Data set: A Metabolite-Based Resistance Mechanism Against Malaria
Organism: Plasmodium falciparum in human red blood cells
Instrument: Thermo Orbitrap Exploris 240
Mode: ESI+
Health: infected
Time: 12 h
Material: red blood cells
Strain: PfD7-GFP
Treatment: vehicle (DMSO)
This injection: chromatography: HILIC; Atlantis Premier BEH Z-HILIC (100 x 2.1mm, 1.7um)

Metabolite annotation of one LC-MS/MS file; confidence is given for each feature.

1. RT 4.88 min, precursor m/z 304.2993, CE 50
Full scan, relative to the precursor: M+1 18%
strong (>30%): 58.0651 [C3H8N+] 91.0541 [C7H7+] 304.2996 [C21H38N+ (precursor)]
medium (5-30%): 212.2371 [C14H30N+]
weak (<5%): 58.8878 136.1294
-> The ion is C21H38N+. Likely class: Benzene and substituted derivatives.

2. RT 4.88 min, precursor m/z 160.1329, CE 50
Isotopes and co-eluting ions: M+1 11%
strong (>30%): 55.0541 [C4H7+] 60.0807 [C3H10N+] 101.0596 [C5H9O2+] 160.1328 [C8H18NO2+ (precursor)]
medium (5-30%): 57.0336 [C3H5O+] 59.0493 [C3H7O+] 83.0300 83.0493 [C5H7O+]
-> The ion is C8H18NO2+.

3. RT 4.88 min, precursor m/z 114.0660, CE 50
strong (>30%): 44.0494 [C2H6N+] 114.0659 [C4H8N3O+ (precursor)]
medium (5-30%): 46.9674 59.0251 86.0704 [C3H8N3+]
-> C4H8N3O+; most likely C4H7N3O as [M+H]+. No structure assigned.
Ranked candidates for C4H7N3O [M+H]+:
- Creatinine, CN1CC(=O)NC1=N (0.33)
- not listed (0.67)

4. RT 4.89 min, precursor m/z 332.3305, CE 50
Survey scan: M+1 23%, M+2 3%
strong (>30%): 58.0650 [C3H8N+] 91.0541 [C7H7+] 332.3306 [C23H42N+ (precursor)]
medium (5-30%): 240.2682 [C16H34N+]
-> Benzyl-dimethyl-tetradecylammonium, CCCCCCCCCCCCCC[N+](C)(C)Cc1ccccc1 or a close isomer (C23H42N, [M]+). Likely class: Benzene and substituted derivatives.
Ranked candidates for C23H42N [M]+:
- Benzyl-dimethyl-tetradecylammonium, CCCCCCCCCCCCCC[N+](C)(C)Cc1ccccc1 (0.97)
- not listed (0.03)

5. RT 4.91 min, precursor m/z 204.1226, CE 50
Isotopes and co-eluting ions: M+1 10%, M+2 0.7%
strong (>30%): 85.0283 [C4H5O2+]
medium (5-30%): 60.0807 [C3H10N+] 145.0494 [C6H9O4+] 204.1228 [C9H18NO4+ (precursor)]
weak (<5%): 57.0335 144.1017
-> The ion is C9H18NO4+.

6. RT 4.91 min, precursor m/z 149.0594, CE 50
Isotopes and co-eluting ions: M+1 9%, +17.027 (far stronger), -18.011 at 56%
strong (>30%): 91.0542 [C7H7+] 93.0699 [C7H9+] 103.0542 [C8H7+] 121.0648 [C8H9O+] 149.0595 [C9H9O2+ (precursor)]
medium (5-30%): 74.8950 87.0388 95.0484 [C6H7O+]
-> The ion is C9H9O2+.

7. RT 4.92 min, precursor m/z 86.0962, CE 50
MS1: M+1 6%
strong (>30%): 43.0542 [C3H7+] 44.0494 [C2H6N+] 86.0963 [C5H12N+ (precursor)]
medium (5-30%): 41.0385 [C3H5+] 42.0337 [C2H4N+]
weak (<5%): 50.9057 69.0699
-> The ion is C5H12N+. May be an in-source fragment.

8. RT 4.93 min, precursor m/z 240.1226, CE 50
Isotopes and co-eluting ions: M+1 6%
strong (>30%): 58.0650 [C3H8N+] 59.0729 109.0284 [C6H5O2+] 240.1234 [C12H18NO4+ (precursor)]
medium (5-30%): 118.8421 200.0674 215.7491
-> The ion is C12H18NO4+.

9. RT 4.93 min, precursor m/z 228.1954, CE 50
strong (>30%): 67.0539 [C5H7+] 90.9043 95.0852 [C7H11+] 109.1007 [C8H13+]
-> The ion is C13H26NO2+.

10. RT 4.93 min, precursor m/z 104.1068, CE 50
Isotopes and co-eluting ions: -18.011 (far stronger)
strong (>30%): 104.1069 [C5H14NO+ (precursor)]
medium (5-30%): 45.0335 [C2H5O+] 58.0650 [C3H8N+ dimethyliminium] 60.0808 [C3H10N+ protonated trimethylamine]
-> Choline, C[N+](C)(C)CCO; C5H14NO, [M]+. No standard was run. Likely class: Organonitrogen compounds.
Ranked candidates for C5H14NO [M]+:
- Choline, C[N+](C)(C)CCO (0.95)
- not listed (0.05)

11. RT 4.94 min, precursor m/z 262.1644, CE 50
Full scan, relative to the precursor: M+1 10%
strong (>30%): 85.0283 [C4H5O2+]
medium (5-30%): 59.0490 [C3H7O+] 60.0806 [C3H10N+] 145.0497 [C6H9O4+] 262.1651 [C12H24NO5+ (precursor)]
weak (<5%): 50.8956 55.0543 57.0335 65.9392 101.0596 103.0393 144.1018 203.0921
-> acylcarnitine; CAR 5:0;O; C12H23NO5; [M+H]+. The places of the oxygens and of any double bond are not determined.

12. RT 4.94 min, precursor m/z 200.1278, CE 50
strong (>30%): 200.1281 [C10H18NO3+ (precursor)]
medium (5-30%): 95.0494 [C6H7O+] 108.9575 182.1179 [C10H16NO2+]
-> The ion is C10H18NO3+.

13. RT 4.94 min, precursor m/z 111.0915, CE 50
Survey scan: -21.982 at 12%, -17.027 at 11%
strong (>30%): 111.0915 [C6H11N2+ (precursor)]
medium (5-30%): 70.0650 [C4H8N+]
weak (<5%): 82.0525 93.0002
-> The ion is C6H11N2+.

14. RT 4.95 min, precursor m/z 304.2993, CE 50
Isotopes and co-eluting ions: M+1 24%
strong (>30%): 58.0650 [C3H8N+] 91.0540 [C7H7+] 304.2991 [C21H38N+ (precursor)]
medium (5-30%): 212.2371 [C14H30N+]
weak (<5%): 58.9919 86.9067 186.9321
-> The ion is C21H38N+. Likely class: Benzene and substituted derivatives.

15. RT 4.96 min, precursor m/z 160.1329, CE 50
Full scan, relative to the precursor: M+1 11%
strong (>30%): 55.0542 [C4H7+] 60.0807 [C3H10N+] 101.0595 [C5H9O2+] 160.1333 [C8H18NO2+ (precursor)]
medium (5-30%): 48.0777 83.0493 [C5H7O+]
-> The ion is C8H18NO2+.

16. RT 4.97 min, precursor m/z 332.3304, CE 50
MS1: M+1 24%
strong (>30%): 58.0650 [C3H8N+] 91.0541 [C7H7+] 332.3307 [C23H42N+ (precursor)]
medium (5-30%): 240.2684 [C16H34N+]
-> Benzyl-dimethyl-tetradecylammonium, CCCCCCCCCCCCCC[N+](C)(C)Cc1ccccc1 or a close isomer (C23H42N, [M]+). Likely class: Benzene and substituted derivatives.
Ranked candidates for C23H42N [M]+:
- Benzyl-dimethyl-tetradecylammonium, CCCCCCCCCCCCCC[N+](C)(C)Cc1ccccc1 (0.97)
- not listed (0.03)

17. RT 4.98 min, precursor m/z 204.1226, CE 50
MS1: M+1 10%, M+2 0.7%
strong (>30%): 85.0283 [C4H5O2+ acylcarnitine marker]
medium (5-30%): 60.0807 [C3H10N+ protonated trimethylamine] 145.0494 [C6H9O4+] 204.1229 [C9H18NO4+ (precursor)]
weak (<5%): 57.0335 [C3H5O+] 144.1019 [C7H14NO2+]
-> C9H17NO4, seen as [M+H]+. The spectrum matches Acetylcarnitine, C(=O)([O-])CC(C[N+](C)(C)C)OC(C)=O (MSI level 2). Shorthand CAR 2:0. A positional isomer or stereoisomer could give the same spectrum. Class: Lipids and lipid-like molecules / Fatty Acyls.

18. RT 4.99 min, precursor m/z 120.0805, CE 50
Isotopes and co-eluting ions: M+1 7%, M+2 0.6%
strong (>30%): 103.0541 [C8H7+] 120.0806 [C8H10N+ (precursor)]
medium (5-30%): 93.0697 [C7H9+]
weak (<5%): 42.0338 77.0386 [C6H5+] 79.0540 91.0540 [C7H7+] 95.0490 118.0650
-> The ion is C8H10N+.

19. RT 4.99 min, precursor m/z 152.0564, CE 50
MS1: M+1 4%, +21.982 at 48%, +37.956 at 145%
strong (>30%): 152.0566 [C5H6N5O+ (precursor)]
medium (5-30%): 110.0348 [C4H4N3O+] 135.0300 [C5H3N4O+]
weak (<5%): 109.0505 [C4H5N4+] 128.0451
-> The ion is C5H6N5O+. Likely class: Imidazopyrimidines.

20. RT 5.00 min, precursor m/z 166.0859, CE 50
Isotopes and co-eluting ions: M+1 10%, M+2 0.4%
strong (>30%): 120.0806 [C8H10N+]
medium (5-30%): 103.0541 [C8H7+]
weak (<5%): 93.0699 107.0489 131.0489 149.0592 166.0862 [C9H12NO2+ (precursor)]
-> The ion is C9H12NO2+. Likely class: Carboxylic acids and derivatives.

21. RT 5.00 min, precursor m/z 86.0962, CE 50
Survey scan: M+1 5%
strong (>30%): 43.0542 [C3H7+] 44.0494 [C2H6N+] 86.0963 [C5H12N+ (precursor)]
medium (5-30%): 41.0385 [C3H5+] 42.0338 [C2H4N+]
weak (<5%): 69.0698
-> The ion is C5H12N+. May be an in-source fragment.

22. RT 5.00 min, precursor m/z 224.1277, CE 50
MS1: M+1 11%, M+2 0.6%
strong (>30%): 60.0807 [C3H10N+] 119.0490 [C8H7O+] 123.0439 [C7H7O2+] 165.0543 [C9H9O3+]
medium (5-30%): 91.0541 [C7H7+] 95.0490 [C6H7O+] 147.0440 [C9H7O2+] 224.1276 [C12H18NO3+ (precursor)]
weak (<5%): 66.0698 76.9531 77.0386 103.0542 121.0644 137.0599
-> The ion is C12H18NO3+.

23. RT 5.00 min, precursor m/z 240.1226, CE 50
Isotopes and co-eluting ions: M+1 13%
strong (>30%): 58.0650 [C3H8N+] 59.0728 109.0286 [C6H5O2+] 240.1227 [C12H18NO4+ (precursor)]
medium (5-30%): 55.0721 130.0876
-> The ion is C12H18NO4+.

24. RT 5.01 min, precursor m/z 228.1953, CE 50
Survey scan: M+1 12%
strong (>30%): 55.0543 [C4H7+] 67.0543 [C5H7+] 81.0701 [C6H9+] 95.0853 [C7H11+]
-> The ion is C13H26NO2+.

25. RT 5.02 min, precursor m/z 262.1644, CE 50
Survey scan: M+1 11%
strong (>30%): 85.0283 [C4H5O2+]
medium (5-30%): 59.0490 [C3H7O+] 60.0807 [C3H10N+] 145.0494 [C6H9O4+] 262.1644 [C12H24NO5+ (precursor)]
weak (<5%): 103.0391 144.1019 185.0818 203.0911
-> Fragments are those of a acylcarnitine. Mass fits CAR 5:0;O, C12H23NO5, as [M+H]+. Only the carbons, unsaturation and extra oxygens of the chain are known.

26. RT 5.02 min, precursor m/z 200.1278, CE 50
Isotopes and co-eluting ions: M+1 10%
strong (>30%): 200.1282 [C10H18NO3+ (precursor)]
medium (5-30%): 50.9376 67.0542 [C5H7+] 88.0756 [C4H10NO+] 95.0496 [C6H7O+] 108.1014 140.1069 [C8H14NO+] 178.1310 182.1176 [C10H16NO2+]
-> C10H18NO3+; most likely C10H17NO3 as [M+H]+. No structure assigned.

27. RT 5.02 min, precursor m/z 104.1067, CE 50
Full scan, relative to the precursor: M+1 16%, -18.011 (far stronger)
strong (>30%): 104.1068 [C5H14NO+ (precursor)]
medium (5-30%): 44.0160 47.9603 58.0653 [C3H8N+] 60.0807 [C3H10N+]
-> The ion is C5H14NO+. Likely class: Organonitrogen compounds.

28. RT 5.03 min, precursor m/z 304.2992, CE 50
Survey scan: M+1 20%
strong (>30%): 58.0650 [C3H8N+] 91.0541 [C7H7+] 304.2997 [C21H38N+ (precursor)]
medium (5-30%): 212.2370 [C14H30N+]
weak (<5%): 56.9587 104.9172 123.0002 130.8550
-> The ion is C21H38N+. Likely class: Benzene and substituted derivatives.

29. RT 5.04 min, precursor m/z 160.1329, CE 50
strong (>30%): 55.0543 [C4H7+] 60.0809 [C3H10N+] 101.0598 [C5H9O2+] 160.1334 [C8H18NO2+ (precursor)]
medium (5-30%): 53.9562 83.0490 [C5H7O+] 96.1223
-> The ion is C8H18NO2+.
